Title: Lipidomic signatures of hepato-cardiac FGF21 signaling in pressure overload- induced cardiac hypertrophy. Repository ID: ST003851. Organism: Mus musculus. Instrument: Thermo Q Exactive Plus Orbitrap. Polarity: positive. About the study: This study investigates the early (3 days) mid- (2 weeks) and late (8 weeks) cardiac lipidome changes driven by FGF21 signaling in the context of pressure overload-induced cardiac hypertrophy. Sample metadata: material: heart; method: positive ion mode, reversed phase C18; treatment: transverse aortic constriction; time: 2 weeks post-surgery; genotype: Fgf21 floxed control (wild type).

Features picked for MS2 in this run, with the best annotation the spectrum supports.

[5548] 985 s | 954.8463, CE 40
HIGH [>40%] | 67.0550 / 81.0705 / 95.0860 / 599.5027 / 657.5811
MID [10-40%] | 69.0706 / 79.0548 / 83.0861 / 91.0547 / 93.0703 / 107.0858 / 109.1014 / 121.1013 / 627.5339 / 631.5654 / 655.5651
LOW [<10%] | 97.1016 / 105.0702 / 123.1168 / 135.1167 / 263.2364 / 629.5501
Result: [M+NH4]+ of TG 58:5, C61H108O6 (rule-based lipid annotation). Sum composition; the individual chains are not resolved.
Annotated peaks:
657.5811 C43H77O4+
655.5651 C43H75O4+
631.5654 C41H75O4+
629.5501 C41H73O4+
627.5339 C41H71O4+
599.5027 C39H67O4+
263.2364 C18H31O+
135.1167 C10H15+
123.1168 C9H15+
121.1013 C9H13+
109.1014 C8H13+
107.0858 C8H11+
105.0702 C8H9+
97.1016 C7H13+
95.0860 C7H11+
93.0703 C7H9+
91.0547 C7H7+
83.0861 C6H11+
81.0705 C6H9+
79.0548 C6H7+
69.0706 C5H9+
67.0550 C5H7+

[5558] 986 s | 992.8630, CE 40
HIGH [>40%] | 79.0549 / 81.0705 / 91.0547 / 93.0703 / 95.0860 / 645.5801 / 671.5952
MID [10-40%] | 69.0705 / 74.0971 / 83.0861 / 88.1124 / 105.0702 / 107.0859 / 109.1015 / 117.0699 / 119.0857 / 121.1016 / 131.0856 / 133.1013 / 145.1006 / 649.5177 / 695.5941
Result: Ion formula C64H114NO6+; adduct and structure open. Likely class: Glycerolipids. (p = 0.97).
Annotated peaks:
671.5952 C44H79O4+
649.5177 C43H69O4+
645.5801 C42H77O4+
145.1006 C11H13+
133.1013 C10H13+
131.0856 C10H11+
121.1016 C9H13+
119.0857 C9H11+
117.0699 C9H9+
109.1015 C8H13+
107.0859 C8H11+
105.0702 C8H9+
95.0860 C7H11+
93.0703 C7H9+
91.0547 C7H7+
83.0861 C6H11+
81.0705 C6H9+
79.0549 C6H7+
69.0705 C5H9+

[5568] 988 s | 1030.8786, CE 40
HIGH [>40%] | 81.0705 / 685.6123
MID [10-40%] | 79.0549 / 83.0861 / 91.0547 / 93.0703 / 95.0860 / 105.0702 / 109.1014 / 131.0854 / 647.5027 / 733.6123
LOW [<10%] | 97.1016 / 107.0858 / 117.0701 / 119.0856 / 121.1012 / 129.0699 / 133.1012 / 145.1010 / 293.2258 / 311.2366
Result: Ion formula probably C67H116NO6+.
Annotated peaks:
733.6123 C49H81O4+
685.6123 C45H81O4+
647.5027 C43H67O4+
311.2366 C22H31O+
293.2258 C22H29+
145.1010 C11H13+
133.1012 C10H13+
131.0854 C10H11+
129.0699 C10H9+
121.1012 C9H13+
119.0856 C9H11+
117.0701 C9H9+
109.1014 C8H13+
107.0858 C8H11+
105.0702 C8H9+
97.1016 C7H13+
95.0860 C7H11+
93.0703 C7H9+
91.0547 C7H7+
83.0861 C6H11+
81.0705 C6H9+
79.0549 C6H7+

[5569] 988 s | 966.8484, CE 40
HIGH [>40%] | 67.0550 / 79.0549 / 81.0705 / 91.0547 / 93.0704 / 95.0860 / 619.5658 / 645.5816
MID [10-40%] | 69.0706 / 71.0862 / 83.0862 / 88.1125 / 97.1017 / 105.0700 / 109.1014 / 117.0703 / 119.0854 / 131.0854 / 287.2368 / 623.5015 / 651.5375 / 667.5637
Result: Ion formula C62H112NO6+; adduct and structure open. Likely class: Glycerolipids. (p = 0.97).
Annotated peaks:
667.5637 C44H75O4+
651.5375 C43H71O4+
645.5816 C42H77O4+
623.5015 C41H67O4+
619.5658 C40H75O4+
287.2368 C20H31O+
131.0854 C10H11+
119.0854 C9H11+
117.0703 C9H9+
109.1014 C8H13+
105.0700 C8H9+
97.1017 C7H13+
95.0860 C7H11+
93.0704 C7H9+
91.0547 C7H7+
83.0862 C6H11+
81.0705 C6H9+
79.0549 C6H7+
71.0862 C5H11+
69.0706 C5H9+
67.0550 C5H7+

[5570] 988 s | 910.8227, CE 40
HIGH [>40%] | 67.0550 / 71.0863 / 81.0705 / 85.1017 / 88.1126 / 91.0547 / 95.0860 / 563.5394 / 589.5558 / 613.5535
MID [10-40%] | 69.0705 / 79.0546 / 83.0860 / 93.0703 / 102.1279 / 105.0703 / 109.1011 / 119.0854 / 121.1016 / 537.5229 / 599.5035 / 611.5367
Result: Ion formula C59H108NO5+; adduct and structure open. This ion alone may not settle the call. (p = 0.97).
Annotated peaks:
613.5535 C41H73O3+
599.5035 C39H67O4+
589.5558 C39H73O3+
563.5394 C37H71O3+
537.5229 C35H69O3+
121.1016 C9H13+
119.0854 C9H11+
109.1011 C8H13+
105.0703 C8H9+
102.1279 C6H16N+
95.0860 C7H11+
93.0703 C7H9+
91.0547 C7H7+
88.1126 C5H14N+
85.1017 C6H13+
83.0860 C6H11+
81.0705 C6H9+
79.0546 C6H7+
71.0863 C5H11+
69.0705 C5H9+
67.0550 C5H7+
